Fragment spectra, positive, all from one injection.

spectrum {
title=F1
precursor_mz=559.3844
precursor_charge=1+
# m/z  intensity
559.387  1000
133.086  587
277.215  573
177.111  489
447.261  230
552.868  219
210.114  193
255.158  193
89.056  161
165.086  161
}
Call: Composition C30H55O9+; not identified further. This ion alone may not settle the call. It comes off at 11.8 min.
Assigned peaks: 559.387: precursor | 447.261: C22H39O9+ | 277.215: C18H29O2+ | 255.158: C14H23O4+ | 177.111: C8H17O4+ | 133.086: C6H13O3+

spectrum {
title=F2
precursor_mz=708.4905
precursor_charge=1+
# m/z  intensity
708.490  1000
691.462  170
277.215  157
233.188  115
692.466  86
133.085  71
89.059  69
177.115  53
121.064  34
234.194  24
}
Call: Composition C36H70NO12+; not identified further. It comes off at 12.6 min.
Assigned peaks: 708.490: precursor | 691.462: C36H67O12+ loss of NH3 | 277.215: C18H29O2+ | 233.188: C16H25O+ | 133.085: C6H13O3+ | 121.064: C8H9O+ | 89.059: C4H9O2+

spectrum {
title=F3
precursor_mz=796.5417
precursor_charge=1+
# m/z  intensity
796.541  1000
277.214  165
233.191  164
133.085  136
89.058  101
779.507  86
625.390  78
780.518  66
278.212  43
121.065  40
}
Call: Composition C40H78NO14+; not identified further. It comes off at 12.7 min.
Assigned peaks: 796.541: precursor | 779.507: C40H75O14+ loss of NH3 | 278.212: C17H28NO2+ | 277.214: C18H29O2+ | 233.191: C16H25O+ | 133.085: C6H13O3+ | 121.065: C8H9O+ | 89.058: C4H9O2+

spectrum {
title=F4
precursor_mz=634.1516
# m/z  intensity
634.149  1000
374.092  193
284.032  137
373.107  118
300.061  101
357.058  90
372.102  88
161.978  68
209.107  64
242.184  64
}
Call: No confident match or formula. It comes off at 11.3 min.

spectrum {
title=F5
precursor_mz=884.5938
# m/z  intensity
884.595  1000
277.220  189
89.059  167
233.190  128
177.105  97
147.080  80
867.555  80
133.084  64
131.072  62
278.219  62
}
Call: No annotation. It comes off at 11.1 min.

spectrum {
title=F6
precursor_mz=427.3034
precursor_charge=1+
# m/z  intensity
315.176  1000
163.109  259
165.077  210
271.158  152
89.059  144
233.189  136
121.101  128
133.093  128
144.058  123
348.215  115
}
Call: Composition C24H43O6+; not identified further. This ion alone may not settle the call. It comes off at 12.6 min.
Assigned peaks: 315.176: C16H27O6+ | 233.189: C16H25O+ | 121.101: C9H13+

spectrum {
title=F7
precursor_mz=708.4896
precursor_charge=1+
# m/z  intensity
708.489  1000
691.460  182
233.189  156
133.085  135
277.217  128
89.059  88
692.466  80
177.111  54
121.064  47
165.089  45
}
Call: Likely formula C36H66O12 ([M+NH4]+, ion C36H70NO12+). It comes off at 12.0 min.
Possible structures for C36H66O12 [M+NH4]+ (probability): 0.51 Octoxynol-11, CC(C)(C)CC(C)(C)c1ccc(OCCOCCOCCOCCOCCOCCOCCOCCOCCOCCOCCO)cc1 | 0.11 CCCCCCCCc1ccc(OCCOCCOCCOCCOCCOCCOCCOCCOCCOCCOCCO)cc1 | 0.38 something else
Assigned peaks: 708.489: precursor | 691.460: C36H67O12+ loss of NH3 | 277.217: C18H29O2+ | 233.189: C16H25O+ | 177.111: C8H17O4+ | 133.085: C6H13O3+ | 121.064: C8H9O+ | 89.059: C4H9O2+

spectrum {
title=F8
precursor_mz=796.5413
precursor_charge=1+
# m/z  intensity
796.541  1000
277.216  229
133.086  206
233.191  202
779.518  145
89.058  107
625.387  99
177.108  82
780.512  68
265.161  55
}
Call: Composition C40H78NO14+; not identified further. It comes off at 12.6 min.
Assigned peaks: 780.512: C39H74NO14+ loss of CH4 | 779.518: C40H75O14+ loss of NH3 | 277.216: C18H29O2+ | 233.191: C16H25O+ | 133.086: C6H13O3+ | 89.058: C4H9O2+

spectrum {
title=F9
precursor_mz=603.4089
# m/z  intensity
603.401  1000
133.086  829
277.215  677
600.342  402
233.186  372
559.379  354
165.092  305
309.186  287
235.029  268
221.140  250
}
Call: Unassigned. It comes off at 12.3 min.

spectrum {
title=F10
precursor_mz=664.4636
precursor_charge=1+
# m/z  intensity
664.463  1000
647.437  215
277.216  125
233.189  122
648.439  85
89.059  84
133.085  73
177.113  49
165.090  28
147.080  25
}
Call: Composition C34H66NO11+; not identified further. Class: Benzene and substituted derivatives. It comes off at 12.6 min.
Assigned peaks: 664.463: precursor | 647.437: C34H63O11+ loss of NH3 | 277.216: C18H29O2+ | 233.189: C16H25O+ | 165.090: C10H13O2+ | 147.080: C10H11O+ | 133.085: C6H13O3+ | 89.059: C4H9O2+

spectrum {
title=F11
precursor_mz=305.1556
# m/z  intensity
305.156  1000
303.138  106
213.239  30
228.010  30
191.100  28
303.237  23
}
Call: No confident match or formula. It comes off at 12.3 min.

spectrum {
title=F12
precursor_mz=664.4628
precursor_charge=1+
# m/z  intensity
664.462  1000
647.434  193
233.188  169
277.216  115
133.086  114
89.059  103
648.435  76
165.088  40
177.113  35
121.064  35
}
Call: Composition C34H66NO11+; not identified further. Class: Benzene and substituted derivatives. It comes off at 12.0 min.
Assigned peaks: 664.462: precursor | 647.434: C34H63O11+ loss of NH3 | 277.216: C18H29O2+ | 233.188: C16H25O+ | 177.113: C8H17O4+ | 133.086: C6H13O3+ | 121.064: C8H9O+ | 89.059: C4H9O2+

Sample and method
Organism or sample type: Citrus sinensis
Mass spectrometer: maXis 4G
Study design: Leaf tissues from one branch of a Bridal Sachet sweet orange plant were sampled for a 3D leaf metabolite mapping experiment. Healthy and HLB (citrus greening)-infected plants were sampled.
Run details: material: leaf; extract: ethanol (100%)
Study: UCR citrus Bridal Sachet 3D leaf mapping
